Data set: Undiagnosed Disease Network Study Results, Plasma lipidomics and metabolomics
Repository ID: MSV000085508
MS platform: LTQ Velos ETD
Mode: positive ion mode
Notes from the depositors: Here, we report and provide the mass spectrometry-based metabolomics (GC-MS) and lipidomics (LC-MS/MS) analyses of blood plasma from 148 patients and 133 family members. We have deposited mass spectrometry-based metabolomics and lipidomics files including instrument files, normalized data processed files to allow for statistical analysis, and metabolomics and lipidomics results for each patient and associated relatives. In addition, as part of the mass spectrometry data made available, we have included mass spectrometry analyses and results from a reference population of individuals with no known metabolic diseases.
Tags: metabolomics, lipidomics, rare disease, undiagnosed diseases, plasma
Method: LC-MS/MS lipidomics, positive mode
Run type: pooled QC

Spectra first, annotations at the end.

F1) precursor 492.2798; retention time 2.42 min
95.0488 108 C6H7O+
95.0852 170 C7H11+
97.0646 910 C6H9O+
99.0438 999 C5H7O2+
99.0801 125 C6H11O+
101.0595 476 C5H9O2+
103.0388 151 C4H7O3+
109.0648 205 C7H9O+
109.1012 98 C8H13+
111.0801 230 C7H11O+
113.0596 695 C6H9O2+
114.0668 179
115.0755 556 C6H11O2+
116.0709 315
123.0803 435 C8H11O+
123.1157 91
127.0755 125 C7H11O2+
131.0704 555 C6H11O3+
133.0858 300 C6H13O3+
137.0963 160 C9H13O+
141.0912 180 C8H13O2+
143.0715 93
153.0922 112
157.0864 203 C8H13O3+
169.0869 182 C9H13O3+
181.1217 100 C11H17O2+
209.1054 177 C11H15NO3+•
283.1099 122
284.1162 103
297.1237 120
448.2249 309
460.1867 171
464.2180 294
474.2030 223
474.4678 154
477.1882 313
F2) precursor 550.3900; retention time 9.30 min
104.1071 493 C5H14NO+
184.0738 999 C5H15NO4P+
185.0774 10
258.1108 32
367.3217 27
473.3028 10
532.3773 176 C28H55NO6P+
550.3880 599 C28H57NO7P+ precursor
F3) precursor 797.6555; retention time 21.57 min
98.9841 10
120.9662 45
125.0001 42 C2H6O4P+
164.0087 56
184.0737 999 C5H15NO4P+
185.0773 124
186.0778 17
307.3004 27
487.2232 41
635.5413 11
657.5233 107 C38H74O6P+
675.5345 15
755.5002 99
F4) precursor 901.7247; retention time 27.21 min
91.0542 8 C7H7+
93.0697 9 C7H9+
95.0854 32 C7H11+
97.1010 7 C7H13+
105.0699 9 C8H9+
109.1012 20 C8H13+
119.0856 13 C9H11+
121.1013 12 C9H13+
123.1169 14 C9H15+
133.1014 10 C10H13+
135.1170 10 C10H15+
137.1329 8 C10H17+
147.1172 7
203.1799 13 C15H23+
239.2373 13 C16H31O+
263.2374 14 C18H31O+
313.2745 35 C19H37O3+
327.2300 33 C20H32NaO2+
337.2745 35 C21H37O3+
339.2902 8 C21H39O3+
575.5045 142 C37H67O4+
576.5079 44
577.5183 12
597.4865 153
598.4908 46
599.5045 58 C39H67O4+
600.5083 17
619.4723 24
621.4868 130
622.4897 37
623.5047 60 C41H67O4+
624.5082 19
645.4866 181 C41H66NaO4+
646.4905 57
647.5035 16
901.7275 999 C57H98NaO6+ precursor
F5) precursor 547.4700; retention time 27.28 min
93.0697 18 C7H9+
95.0854 130 C7H11+
97.1010 43 C7H13+
99.0802 6 C6H11O+
105.0699 6 C8H9+
107.0855 17 C8H11+
109.1012 106 C8H13+
111.0806 8 C7H11O+
111.1169 32 C8H15+
119.0857 7 C9H11+
121.1012 51 C9H13+
123.1169 75 C9H15+
125.0960 6 C8H13O+
133.1013 14 C10H13+
135.1170 50 C10H15+
137.1327 48 C10H17+
147.1171 14 C11H15+
149.1327 34 C11H17+
151.1484 15 C11H19+
161.1326 17 C12H17+
163.1485 22 C12H19+
175.1484 19 C13H19+
177.1637 9 C13H21+
189.1642 7 C14H21+
191.1799 8 C14H23+
193.1951 11 C14H25+
209.1902 10 C14H25O+
211.2060 79 C14H27O+
219.2111 16 C16H27+
237.2216 28 C16H29O+
245.2268 29 C18H29+
263.2373 91 C18H31O+
265.2532 10 C18H33O+
285.2423 13 C17H33O3+
319.2634 12 C21H35O2+
547.4730 999 C35H63O4+ precursor
F6) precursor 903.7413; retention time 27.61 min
91.0543 6
95.0855 16 C7H11+
97.1011 7 C7H13+
109.1014 12 C8H13+
119.0858 7 C9H11+
121.1015 9 C9H13+
123.1172 7 C9H15+
133.1016 5
135.1172 7 C10H15+
203.1800 10 C15H23+
239.2381 9 C16H31O+
265.2533 15 C18H33O+
313.2748 27 C19H37O3+
327.2303 32 C20H32NaO2+
328.2331 6
339.2902 29 C21H39O3+
340.2932 6
575.5055 10 C37H67O4+
577.5208 115 C37H69O4+
578.5242 38
597.4877 14
599.5035 151
600.5078 52
601.5195 8
619.4740 6
621.4874 119
622.4911 41
623.5032 14
625.5206 64 C41H69O4+
626.5247 25
647.5024 164 C41H68NaO4+
648.5065 61
649.5153 7 C41H70NaO4+
903.7441 999 C57H100NaO6+ precursor

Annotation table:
F1 (492.2798): Ion formula C23H42NO10+; adduct and structure open. Estimated probability 0.95.
F2 (550.3900): [M+H]+ of LPC 20:1, C28H56NO7P. Estimated probability 0.99.
F3 (797.6555): The ion is best explained as C46H90N2O6P+.
F4 (901.7247): Likely formula C57H98O6 ([M+Na]+, ion C57H98NaO6+). Likely class: Glycerolipids. Estimated probability 0.98.
F5 (547.4700): Likely formula C35H64O5 ([M+H-H2O]+, ion C35H63O4+). Likely class: Glycerolipids. Estimated probability 0.91.
F6 (903.7413): Likely formula C57H100O6 ([M+Na]+, ion C57H100NaO6+). Likely class: Glycerolipids. Estimated probability 0.96.
